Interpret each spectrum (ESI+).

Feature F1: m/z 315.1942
ions = [(57.0325,0.43),(67.0542,0.71,"C5H7+"),(71.0480,0.28),(83.0841,0.25),(105.0693,0.25,"C8H9+"),(123.0803,0.24,"C8H11O+"),(133.1001,0.31),(143.0842,0.22),(145.1012,0.28,"C11H13+"),(147.0802,0.29,"C10H11O+"),(157.1008,1.00,"C12H13+"),(170.1071,0.20),(171.1150,0.21),(173.0945,0.36),(175.1096,0.21),(185.0975,0.32),(187.1123,0.27,"C13H15O+"),(195.1161,0.42,"C15H15+"),(199.1488,0.20,"C15H19+"),(211.1501,0.18),(226.1376,0.21),(231.1375,0.19,"C15H19O2+ (C5H8O lost)")]
ID: Ion formula C20H27O3+; adduct and structure open. Estimated probability 0.97. Eluted at 853 s.

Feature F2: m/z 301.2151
ions = [(55.0537,0.60,"C4H7+"),(57.0324,0.27),(67.0539,0.51,"C5H7+"),(69.0684,0.29),(83.0468,0.25),(91.0547,0.26,"C7H7+"),(97.1016,0.48,"C7H13+"),(101.0386,0.45,"C8H5+"),(105.0705,1.00,"C8H9+"),(107.0849,0.25,"C8H11+"),(109.1000,0.37),(121.0993,0.25),(123.1160,0.47,"C9H15+"),(135.0782,0.35),(145.1013,0.49,"C11H13+"),(146.1083,0.49,"C11H14+•"),(147.1131,0.33),(149.0948,0.58),(163.1117,0.26,"C11H15O+"),(173.1316,0.34,"C13H17+"),(240.2351,0.25),(283.2065,0.32,"C20H27O+ (H2O lost)")]
ID: Ion formula C20H29O2+; adduct and structure open. Estimated probability 1.00. Eluted at 853 s.
Candidates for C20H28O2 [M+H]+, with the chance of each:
- 19-Norprogesterone, CC(=O)C1CCC2C3CCC4=CC(=O)CCC4C3CCC12C 8%
- Norgesterone, C=CC1(O)CCC2C3CCC4=C(CCC(=O)C4)C3CCC21C 6%
- other 86%

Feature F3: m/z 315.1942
ions = [(45.0337,0.51,"C2H5O+"),(77.0395,0.65,"C6H5+"),(83.0495,0.48,"C5H7O+"),(91.0532,0.33),(93.0701,1.00,"C7H9+"),(95.0849,0.59,"C7H11+"),(97.0655,0.40,"C6H9O+"),(111.1169,0.57,"C8H15+"),(119.0855,0.84,"C9H11+"),(130.0771,0.30,"C10H10+•"),(145.1007,0.33,"C11H13+"),(151.0382,0.45,"C8H7O3+"),(153.0898,0.30),(169.0985,0.32),(185.1337,0.76),(194.1073,0.38),(195.1158,0.38),(197.0945,0.44),(197.1126,0.58),(213.1253,0.34),(254.1285,0.33),(255.1756,0.60,"C18H23O+ (C2H4O2 lost)")]
ID: Ion formula C20H27O3+; adduct and structure open. Estimated probability 0.97. Eluted at 855 s.

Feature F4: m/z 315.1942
ions = [(55.0534,1.00,"C4H7+"),(67.0554,0.36),(69.0693,0.31,"C5H9+"),(79.0555,0.46),(81.0681,0.27),(91.0540,0.57,"C7H7+"),(95.0493,0.50,"C6H7O+"),(95.0846,0.58,"C7H11+"),(121.0992,0.27),(132.0998,0.57),(133.1010,0.47,"C10H13+"),(139.0744,0.32),(144.0935,0.36,"C11H12+•"),(145.1018,0.60,"C11H13+"),(159.0777,0.30),(161.0954,0.36,"C11H13O+"),(166.0790,0.32),(195.1177,0.42,"C15H15+"),(211.1481,0.30,"C16H19+"),(226.0949,0.51),(227.1420,0.35),(255.1760,0.56)]
ID: Ion formula C20H27O3+; adduct and structure open. Estimated probability 0.99. Eluted at 856 s.

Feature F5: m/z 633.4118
ions = [(83.0504,0.22),(123.1157,0.42),(147.1157,0.20),(159.1162,0.16,"C12H15+"),(161.0991,0.28),(165.0898,0.16),(175.1106,0.32),(189.1260,0.25),(203.1423,0.17,"C14H19O+"),(211.1491,0.35,"C16H19+"),(213.1635,0.22,"C16H21+"),(215.1442,0.43),(225.1261,0.23),(231.1384,0.76,"C15H19O2+"),(241.1588,0.44,"C17H21O+"),(243.1705,0.21),(253.1592,0.17,"C18H21O+"),(253.1937,0.34),(271.1704,1.00,"C18H23O2+"),(271.2043,0.42),(281.1910,0.68,"C20H25O+"),(299.1999,1.00,"C20H27O2+")]
ID: Ion formula C40H57O6+; adduct and structure open. Estimated probability 0.98. Eluted at 857 s.

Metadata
Species: Sandwithia guyanensis
Acquired on: 6520 Quadrupole Time-of-Flight LC/MS
Preparation in this study: Bark extract fractionated chromatographically; fractions analysed by LC-MS/MS in positive mode on an Agilent 6520 QTOF.
Material: bark
Fraction: F6
Title: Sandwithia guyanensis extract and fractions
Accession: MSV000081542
